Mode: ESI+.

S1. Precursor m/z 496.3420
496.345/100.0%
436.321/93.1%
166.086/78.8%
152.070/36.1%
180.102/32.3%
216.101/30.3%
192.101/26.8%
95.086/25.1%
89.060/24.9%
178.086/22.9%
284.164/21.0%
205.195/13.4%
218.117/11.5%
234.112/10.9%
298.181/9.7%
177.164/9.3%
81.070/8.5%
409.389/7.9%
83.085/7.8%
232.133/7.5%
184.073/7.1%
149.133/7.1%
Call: No annotation. tR 8.0 min.

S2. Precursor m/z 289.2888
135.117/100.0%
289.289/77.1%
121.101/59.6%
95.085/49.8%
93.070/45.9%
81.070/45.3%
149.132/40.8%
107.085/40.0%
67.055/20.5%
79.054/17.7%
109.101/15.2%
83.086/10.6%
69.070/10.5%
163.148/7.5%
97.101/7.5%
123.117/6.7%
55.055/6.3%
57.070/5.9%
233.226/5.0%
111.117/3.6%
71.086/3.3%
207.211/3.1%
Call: The ion is C21H37+. tR 8.0 min.
Fragment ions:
- 55.055 C4H7+
- 57.070 C4H9+
- 67.055 C5H7+
- 69.070 C5H9+
- 79.054 C6H7+
- 81.070 C6H9+
- 83.086 C6H11+
- 93.070 C7H9+
- 95.085 C7H11+
- 97.101 C7H13+
- 107.085 C8H11+
- 109.101 C8H13+
- 123.117 C9H15+
- 135.117 C10H15+
- 149.132 C11H17+
- 163.148 C12H19+
- 233.226 C17H29+
- 289.289 C21H37+ (precursor)

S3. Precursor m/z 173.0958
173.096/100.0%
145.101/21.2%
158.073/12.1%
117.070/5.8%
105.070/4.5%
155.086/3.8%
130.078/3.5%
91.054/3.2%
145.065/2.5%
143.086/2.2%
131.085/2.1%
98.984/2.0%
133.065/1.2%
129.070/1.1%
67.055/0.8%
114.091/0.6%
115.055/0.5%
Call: The ion is C12H13O+. tR 8.0 min.
Fragment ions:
- 91.054 C7H7+
- 105.070 C8H9+
- 117.070 C9H9+
- 129.070 C10H9+
- 130.078 C10H10+•
- 131.085 C10H11+
- 133.065 C9H9O+
- 143.086 C11H11+
- 145.065 C10H9O+
- 145.101 C11H13+
- 155.086 C12H11+
- 158.073 C11H10O+•
- 173.096 C12H13O+ (precursor)

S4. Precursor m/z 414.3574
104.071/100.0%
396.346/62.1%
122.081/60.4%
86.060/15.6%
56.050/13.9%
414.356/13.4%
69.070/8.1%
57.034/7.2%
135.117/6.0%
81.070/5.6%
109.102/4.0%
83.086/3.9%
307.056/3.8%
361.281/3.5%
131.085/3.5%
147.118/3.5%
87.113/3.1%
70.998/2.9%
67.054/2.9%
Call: The ion is C24H48NO4+. tR 8.1 min.
Fragment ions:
- 56.050 C3H6N+
- 57.034 C3H5O+
- 69.070 C5H9+
- 81.070 C6H9+
- 86.060 C4H8NO+
- 104.071 C4H10NO2+
- 109.102 C8H13+
- 122.081 C4H12NO3+
- 135.117 C10H15+
- 396.346 C24H46NO3+
- 414.356 C24H48NO4+ (precursor)

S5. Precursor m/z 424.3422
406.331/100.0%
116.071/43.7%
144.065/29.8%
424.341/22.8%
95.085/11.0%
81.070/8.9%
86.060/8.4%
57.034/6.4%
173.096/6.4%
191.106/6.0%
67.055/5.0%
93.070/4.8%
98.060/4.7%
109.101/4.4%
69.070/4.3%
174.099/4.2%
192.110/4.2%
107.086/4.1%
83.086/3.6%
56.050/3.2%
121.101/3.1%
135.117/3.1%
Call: The ion is C25H46NO4+. tR 8.1 min.
Fragment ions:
- 57.034 C3H5O+
- 67.055 C5H7+
- 69.070 C5H9+
- 81.070 C6H9+
- 86.060 C4H8NO+
- 93.070 C7H9+
- 95.085 C7H11+
- 98.060 C5H8NO+
- 107.086 C8H11+
- 109.101 C8H13+
- 116.071 C5H10NO2+
- 144.065 C6H10NO3+
- 173.096 C12H13O+
- 191.106 C12H15O2+
- 406.331 C25H44NO3+
- 424.341 C25H46NO4+ (precursor)

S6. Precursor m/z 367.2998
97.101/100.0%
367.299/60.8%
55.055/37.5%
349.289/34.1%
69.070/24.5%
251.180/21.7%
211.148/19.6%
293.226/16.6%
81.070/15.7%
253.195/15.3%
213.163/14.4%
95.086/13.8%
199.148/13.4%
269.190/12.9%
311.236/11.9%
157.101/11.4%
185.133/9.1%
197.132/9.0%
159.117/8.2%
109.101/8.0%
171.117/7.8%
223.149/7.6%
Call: The ion is C26H39O+. tR 8.1 min.
Fragment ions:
- 55.055 C4H7+
- 69.070 C5H9+
- 81.070 C6H9+
- 95.086 C7H11+
- 97.101 C7H13+
- 109.101 C8H13+
- 157.101 C12H13+
- 159.117 C12H15+
- 171.117 C13H15+
- 185.133 C14H17+
- 197.132 C15H17+
- 199.148 C15H19+
- 211.148 C16H19+
- 213.163 C16H21+
- 223.149 C17H19+
- 251.180 C19H23+
- 253.195 C19H25+
- 269.190 C19H25O+
- 293.226 C22H29+
- 311.236 C22H31O+
- 349.289 C26H37+
- 367.299 C26H39O+ (precursor)

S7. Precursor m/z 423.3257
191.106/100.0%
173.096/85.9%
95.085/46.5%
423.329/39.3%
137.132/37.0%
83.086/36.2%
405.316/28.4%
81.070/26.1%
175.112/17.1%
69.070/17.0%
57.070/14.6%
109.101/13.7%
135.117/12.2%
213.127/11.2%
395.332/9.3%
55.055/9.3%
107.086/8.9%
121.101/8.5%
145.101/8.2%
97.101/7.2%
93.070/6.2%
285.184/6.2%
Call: The ion is C29H43O2+. Likely class: Steroids and steroid derivatives. tR 8.1 min.
Fragment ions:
- 55.055 C4H7+
- 57.070 C4H9+
- 69.070 C5H9+
- 81.070 C6H9+
- 83.086 C6H11+
- 93.070 C7H9+
- 95.085 C7H11+
- 97.101 C7H13+
- 107.086 C8H11+
- 109.101 C8H13+
- 135.117 C10H15+
- 137.132 C10H17+
- 145.101 C11H13+
- 173.096 C12H13O+
- 175.112 C12H15O+
- 191.106 C12H15O2+
- 213.127 C15H17O+
- 285.184 C19H25O2+
- 395.332 C28H43O+
- 405.316 C29H41O+
- 423.329 C29H43O2+ (precursor)

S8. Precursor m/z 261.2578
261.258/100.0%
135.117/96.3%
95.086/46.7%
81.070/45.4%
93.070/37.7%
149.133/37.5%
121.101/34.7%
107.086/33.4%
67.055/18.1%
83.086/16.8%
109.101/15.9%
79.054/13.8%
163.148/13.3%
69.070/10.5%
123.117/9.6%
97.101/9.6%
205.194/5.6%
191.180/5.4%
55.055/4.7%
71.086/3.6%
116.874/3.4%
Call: The ion is C19H33+. tR 8.2 min.
Fragment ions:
- 55.055 C4H7+
- 67.055 C5H7+
- 69.070 C5H9+
- 79.054 C6H7+
- 81.070 C6H9+
- 83.086 C6H11+
- 93.070 C7H9+
- 95.086 C7H11+
- 97.101 C7H13+
- 107.086 C8H11+
- 109.101 C8H13+
- 123.117 C9H15+
- 135.117 C10H15+
- 149.133 C11H17+
- 163.148 C12H19+
- 191.180 C14H23+
- 205.194 C15H25+
- 261.258 C19H33+ (precursor)

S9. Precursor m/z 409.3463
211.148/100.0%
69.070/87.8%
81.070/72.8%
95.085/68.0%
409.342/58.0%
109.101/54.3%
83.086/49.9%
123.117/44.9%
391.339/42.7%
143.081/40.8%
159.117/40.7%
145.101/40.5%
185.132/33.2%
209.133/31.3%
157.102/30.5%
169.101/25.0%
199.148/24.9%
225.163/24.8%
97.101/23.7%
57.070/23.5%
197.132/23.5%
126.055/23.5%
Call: No annotation. tR 8.3 min.

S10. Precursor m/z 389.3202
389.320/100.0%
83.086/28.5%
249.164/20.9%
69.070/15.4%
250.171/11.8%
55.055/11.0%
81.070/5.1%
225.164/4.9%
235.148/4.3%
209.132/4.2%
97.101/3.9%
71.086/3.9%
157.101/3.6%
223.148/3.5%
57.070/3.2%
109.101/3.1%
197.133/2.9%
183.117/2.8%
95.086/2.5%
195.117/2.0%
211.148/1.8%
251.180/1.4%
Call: Tentative composition C29H41+. tR 8.3 min.
Fragment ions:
- 55.055 C4H7+
- 57.070 C4H9+
- 69.070 C5H9+
- 71.086 C5H11+
- 81.070 C6H9+
- 83.086 C6H11+
- 95.086 C7H11+
- 97.101 C7H13+
- 109.101 C8H13+
- 157.101 C12H13+
- 183.117 C14H15+
- 195.117 C15H15+
- 197.133 C15H17+
- 209.132 C16H17+
- 211.148 C16H19+
- 223.148 C17H19+
- 225.164 C17H21+
- 235.148 C18H19+
- 249.164 C19H21+
- 250.171 C19H22+•
- 251.180 C19H23+
- 389.320 C29H41+ (precursor)

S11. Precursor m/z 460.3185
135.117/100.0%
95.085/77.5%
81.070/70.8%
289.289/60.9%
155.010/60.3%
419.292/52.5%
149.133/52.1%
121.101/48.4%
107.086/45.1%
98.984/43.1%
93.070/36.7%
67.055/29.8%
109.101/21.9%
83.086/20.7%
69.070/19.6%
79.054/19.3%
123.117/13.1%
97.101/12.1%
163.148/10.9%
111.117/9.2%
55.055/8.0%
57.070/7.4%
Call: The ion is C29H43NNaO2+. This ion alone may not settle the call. tR 8.3 min.
Fragment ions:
- 55.055 C4H7+
- 57.070 C4H9+
- 67.055 C5H7+
- 69.070 C5H9+
- 79.054 C6H7+
- 81.070 C6H9+
- 83.086 C6H11+
- 93.070 C7H9+
- 95.085 C7H11+
- 97.101 C7H13+
- 107.086 C8H11+
- 109.101 C8H13+
- 111.117 C8H15+
- 123.117 C9H15+
- 135.117 C10H15+
- 149.133 C11H17+
- 163.148 C12H19+
- 289.289 C21H37+
- 419.292 C27H40NaO2+

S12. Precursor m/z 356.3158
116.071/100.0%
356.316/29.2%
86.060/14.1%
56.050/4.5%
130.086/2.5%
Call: Tentative composition C21H42NO3+. tR 8.3 min.
Fragment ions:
- 56.050 C3H6N+
- 86.060 C4H8NO+
- 116.071 C5H10NO2+
- 356.316 C21H42NO3+ (precursor)

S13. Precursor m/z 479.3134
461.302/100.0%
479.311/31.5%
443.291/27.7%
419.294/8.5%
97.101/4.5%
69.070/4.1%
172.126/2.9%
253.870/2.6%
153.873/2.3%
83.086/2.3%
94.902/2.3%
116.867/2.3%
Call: The ion is C29H44NaO4+. This ion alone may not settle the call. tR 8.3 min.
Fragment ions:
- 69.070 C5H9+
- 97.101 C7H13+
- 419.294 C29H39O2+
- 461.302 C29H42NaO3+
- 479.311 C29H44NaO4+ (precursor)

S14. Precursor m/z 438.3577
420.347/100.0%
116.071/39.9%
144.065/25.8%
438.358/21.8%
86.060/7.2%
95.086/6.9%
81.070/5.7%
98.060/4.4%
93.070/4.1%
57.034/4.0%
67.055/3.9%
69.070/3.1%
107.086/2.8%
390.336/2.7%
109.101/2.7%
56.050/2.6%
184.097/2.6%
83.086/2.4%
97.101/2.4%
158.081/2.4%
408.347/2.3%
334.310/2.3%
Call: The ion is C26H48NO4+. tR 8.4 min.
Fragment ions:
- 57.034 C3H5O+
- 81.070 C6H9+
- 86.060 C4H8NO+
- 93.070 C7H9+
- 95.086 C7H11+
- 98.060 C5H8NO+
- 116.071 C5H10NO2+
- 144.065 C6H10NO3+
- 420.347 C26H46NO3+
- 438.358 C26H48NO4+ (precursor)

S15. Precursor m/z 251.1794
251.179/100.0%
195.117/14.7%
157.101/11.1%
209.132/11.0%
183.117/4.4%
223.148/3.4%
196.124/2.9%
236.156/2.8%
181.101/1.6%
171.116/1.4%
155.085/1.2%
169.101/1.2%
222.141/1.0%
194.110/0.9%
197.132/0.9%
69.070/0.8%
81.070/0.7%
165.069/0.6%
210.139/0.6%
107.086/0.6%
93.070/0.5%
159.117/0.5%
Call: The ion is C19H23+. tR 8.5 min.
Fragment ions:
- 69.070 C5H9+
- 81.070 C6H9+
- 107.086 C8H11+
- 155.085 C12H11+
- 157.101 C12H13+
- 169.101 C13H13+
- 171.116 C13H15+
- 181.101 C14H13+
- 183.117 C14H15+
- 195.117 C15H15+
- 196.124 C15H16+•
- 197.132 C15H17+
- 209.132 C16H17+
- 223.148 C17H19+
- 236.156 C18H20+•
- 251.179 C19H23+ (precursor)

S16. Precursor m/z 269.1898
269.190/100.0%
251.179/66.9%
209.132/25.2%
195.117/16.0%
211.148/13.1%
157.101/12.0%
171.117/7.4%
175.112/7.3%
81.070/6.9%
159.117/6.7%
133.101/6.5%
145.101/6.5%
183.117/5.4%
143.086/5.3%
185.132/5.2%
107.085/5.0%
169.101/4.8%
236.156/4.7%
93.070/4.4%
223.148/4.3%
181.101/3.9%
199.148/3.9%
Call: The ion is C19H25O+. Likely class: Steroids and steroid derivatives. tR 8.5 min.
Candidates, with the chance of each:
- 0.14 CC12CCC(O)CC1=CCC1=C2CCC2(C)C(=O)CCC12 as [M+H-H2O]+
- 0.13 CC12CCC3C(C=CC4=CC=CCC43C)C1CCC2=O as [M+H]+
- 0.73 something else
Fragment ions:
- 81.070 C6H9+
- 93.070 C7H9+
- 107.085 C8H11+
- 133.101 C10H13+
- 143.086 C11H11+
- 145.101 C11H13+
- 157.101 C12H13+
- 159.117 C12H15+
- 169.101 C13H13+
- 171.117 C13H15+
- 175.112 C12H15O+
- 181.101 C14H13+
- 183.117 C14H15+
- 185.132 C14H17+
- 195.117 C15H15+
- 199.148 C15H19+
- 209.132 C16H17+
- 211.148 C16H19+
- 223.148 C17H19+
- 251.179 C19H23+
- 269.190 C19H25O+ (precursor)

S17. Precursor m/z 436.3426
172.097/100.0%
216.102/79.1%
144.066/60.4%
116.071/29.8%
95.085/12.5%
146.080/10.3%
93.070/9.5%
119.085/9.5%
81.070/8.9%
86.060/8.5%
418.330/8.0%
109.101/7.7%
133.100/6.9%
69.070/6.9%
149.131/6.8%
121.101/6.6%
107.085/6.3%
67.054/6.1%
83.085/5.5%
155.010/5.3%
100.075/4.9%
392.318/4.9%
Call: C26H46NO4+ fits the precursor and fragments; [M+H]+ of C26H45NO4. Structure not assigned. tR 8.6 min.
Fragment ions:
- 67.054 C5H7+
- 69.070 C5H9+
- 81.070 C6H9+
- 83.085 C6H11+
- 86.060 C4H8NO+
- 93.070 C7H9+
- 95.085 C7H11+
- 100.075 C5H10NO+
- 107.085 C8H11+
- 109.101 C8H13+
- 116.071 C5H10NO2+
- 119.085 C9H11+
- 133.100 C10H13+
- 144.066 C6H10NO3+
- 146.080 C6H12NO3+
- 172.097 C8H14NO3+
- 216.102 C13H14NO2+
- 418.330 C26H44NO3+

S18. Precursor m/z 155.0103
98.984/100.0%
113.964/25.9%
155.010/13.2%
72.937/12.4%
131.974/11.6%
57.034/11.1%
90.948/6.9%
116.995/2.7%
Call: The ion is C3H8O5P+. tR 8.6 min.
Candidates, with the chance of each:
- 0.30 Glycerol 3-phosphate, O=P(O)(O)OCC(O)CO as [M+H-H2O]+
- 0.03 glycerol 1,2-cyclic phosphate, O=P1(O)OCC(CO)O1 as [M+H]+
- 0.67 something else
Fragment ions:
- 57.034 C3H5O+
- 98.984 H4O4P+
- 155.010 C3H8O5P+ (precursor)

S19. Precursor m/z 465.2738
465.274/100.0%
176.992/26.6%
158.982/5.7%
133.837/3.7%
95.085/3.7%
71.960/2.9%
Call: No annotation. tR 8.7 min.

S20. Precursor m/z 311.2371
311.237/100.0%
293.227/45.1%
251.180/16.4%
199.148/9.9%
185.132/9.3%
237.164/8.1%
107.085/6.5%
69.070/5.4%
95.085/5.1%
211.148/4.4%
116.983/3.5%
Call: The ion is C22H31O+. tR 8.7 min.
Fragment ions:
- 69.070 C5H9+
- 95.085 C7H11+
- 107.085 C8H11+
- 185.132 C14H17+
- 199.148 C15H19+
- 211.148 C16H19+
- 237.164 C18H21+
- 251.180 C19H23+
- 293.227 C22H29+
- 311.237 C22H31O+ (precursor)

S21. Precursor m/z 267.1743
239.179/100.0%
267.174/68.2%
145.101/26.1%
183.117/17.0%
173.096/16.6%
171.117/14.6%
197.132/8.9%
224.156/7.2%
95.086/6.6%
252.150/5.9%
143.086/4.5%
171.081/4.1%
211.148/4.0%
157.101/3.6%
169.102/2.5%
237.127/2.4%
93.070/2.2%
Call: The ion is C19H23O+. tR 8.7 min.
Fragment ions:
- 95.086 C7H11+
- 143.086 C11H11+
- 145.101 C11H13+
- 171.081 C12H11O+
- 171.117 C13H15+
- 173.096 C12H13O+
- 183.117 C14H15+
- 197.132 C15H17+
- 211.148 C16H19+
- 239.179 C18H23+
- 267.174 C19H23O+ (precursor)

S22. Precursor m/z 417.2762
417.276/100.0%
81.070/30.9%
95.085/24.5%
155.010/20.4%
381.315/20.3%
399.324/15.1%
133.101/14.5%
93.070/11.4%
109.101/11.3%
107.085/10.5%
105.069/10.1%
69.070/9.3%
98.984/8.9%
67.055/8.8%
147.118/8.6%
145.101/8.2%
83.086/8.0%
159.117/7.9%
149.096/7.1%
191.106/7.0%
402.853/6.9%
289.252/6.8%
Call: The ion is C27H38NaO2+. This ion alone may not settle the call. tR 8.7 min.
Fragment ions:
- 67.055 C5H7+
- 69.070 C5H9+
- 81.070 C6H9+
- 83.086 C6H11+
- 93.070 C7H9+
- 95.085 C7H11+
- 105.069 C8H9+
- 107.085 C8H11+
- 109.101 C8H13+
- 133.101 C10H13+
- 145.101 C11H13+
- 149.096 C10H13O+
- 159.117 C12H15+
- 191.106 C12H15O2+
- 289.252 C20H33O+
- 417.276 C27H38NaO2+ (precursor)

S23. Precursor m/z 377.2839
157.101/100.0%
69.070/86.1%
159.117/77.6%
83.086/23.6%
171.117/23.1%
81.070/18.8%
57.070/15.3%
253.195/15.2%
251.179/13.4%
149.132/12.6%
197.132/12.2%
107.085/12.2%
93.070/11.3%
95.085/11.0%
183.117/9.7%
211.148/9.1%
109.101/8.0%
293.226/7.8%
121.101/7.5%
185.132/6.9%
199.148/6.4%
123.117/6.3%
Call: Tentative composition C27H37O+. This ion alone may not settle the call. tR 8.8 min.
Fragment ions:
- 57.070 C4H9+
- 69.070 C5H9+
- 81.070 C6H9+
- 83.086 C6H11+
- 93.070 C7H9+
- 95.085 C7H11+
- 107.085 C8H11+
- 109.101 C8H13+
- 123.117 C9H15+
- 149.132 C11H17+
- 157.101 C12H13+
- 159.117 C12H15+
- 171.117 C13H15+
- 183.117 C14H15+
- 185.132 C14H17+
- 197.132 C15H17+
- 199.148 C15H19+
- 211.148 C16H19+
- 251.179 C19H23+
- 253.195 C19H25+
- 293.226 C22H29+

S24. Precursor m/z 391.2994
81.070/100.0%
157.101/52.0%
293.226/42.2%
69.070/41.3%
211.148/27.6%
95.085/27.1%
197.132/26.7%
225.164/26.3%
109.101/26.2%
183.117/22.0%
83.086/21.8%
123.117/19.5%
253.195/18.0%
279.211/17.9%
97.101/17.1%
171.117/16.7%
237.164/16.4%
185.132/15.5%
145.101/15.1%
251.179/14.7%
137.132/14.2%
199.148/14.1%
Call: Tentative composition C28H39O+. tR 8.8 min.
Fragment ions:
- 69.070 C5H9+
- 81.070 C6H9+
- 83.086 C6H11+
- 95.085 C7H11+
- 97.101 C7H13+
- 109.101 C8H13+
- 123.117 C9H15+
- 137.132 C10H17+
- 145.101 C11H13+
- 157.101 C12H13+
- 171.117 C13H15+
- 183.117 C14H15+
- 185.132 C14H17+
- 197.132 C15H17+
- 199.148 C15H19+
- 211.148 C16H19+
- 225.164 C17H21+
- 237.164 C18H21+
- 251.179 C19H23+
- 253.195 C19H25+
- 279.211 C21H27+
- 293.226 C22H29+

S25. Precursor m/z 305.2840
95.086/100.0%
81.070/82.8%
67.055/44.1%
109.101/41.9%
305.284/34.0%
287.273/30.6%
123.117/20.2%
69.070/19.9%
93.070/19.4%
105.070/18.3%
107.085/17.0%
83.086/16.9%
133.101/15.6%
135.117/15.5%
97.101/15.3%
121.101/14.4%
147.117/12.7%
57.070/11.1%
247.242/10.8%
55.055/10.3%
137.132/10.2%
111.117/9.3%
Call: The ion is C21H37O+. tR 8.8 min.
Fragment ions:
- 55.055 C4H7+
- 57.070 C4H9+
- 67.055 C5H7+
- 69.070 C5H9+
- 81.070 C6H9+
- 83.086 C6H11+
- 93.070 C7H9+
- 95.086 C7H11+
- 97.101 C7H13+
- 105.070 C8H9+
- 107.085 C8H11+
- 109.101 C8H13+
- 111.117 C8H15+
- 123.117 C9H15+
- 133.101 C10H13+
- 135.117 C10H15+
- 137.132 C10H17+
- 147.117 C11H15+
- 247.242 C18H31+
- 287.273 C21H35+
- 305.284 C21H37O+ (precursor)

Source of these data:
Source given for the study: environmental samples
Mass spectrometer: Q Exactive
Study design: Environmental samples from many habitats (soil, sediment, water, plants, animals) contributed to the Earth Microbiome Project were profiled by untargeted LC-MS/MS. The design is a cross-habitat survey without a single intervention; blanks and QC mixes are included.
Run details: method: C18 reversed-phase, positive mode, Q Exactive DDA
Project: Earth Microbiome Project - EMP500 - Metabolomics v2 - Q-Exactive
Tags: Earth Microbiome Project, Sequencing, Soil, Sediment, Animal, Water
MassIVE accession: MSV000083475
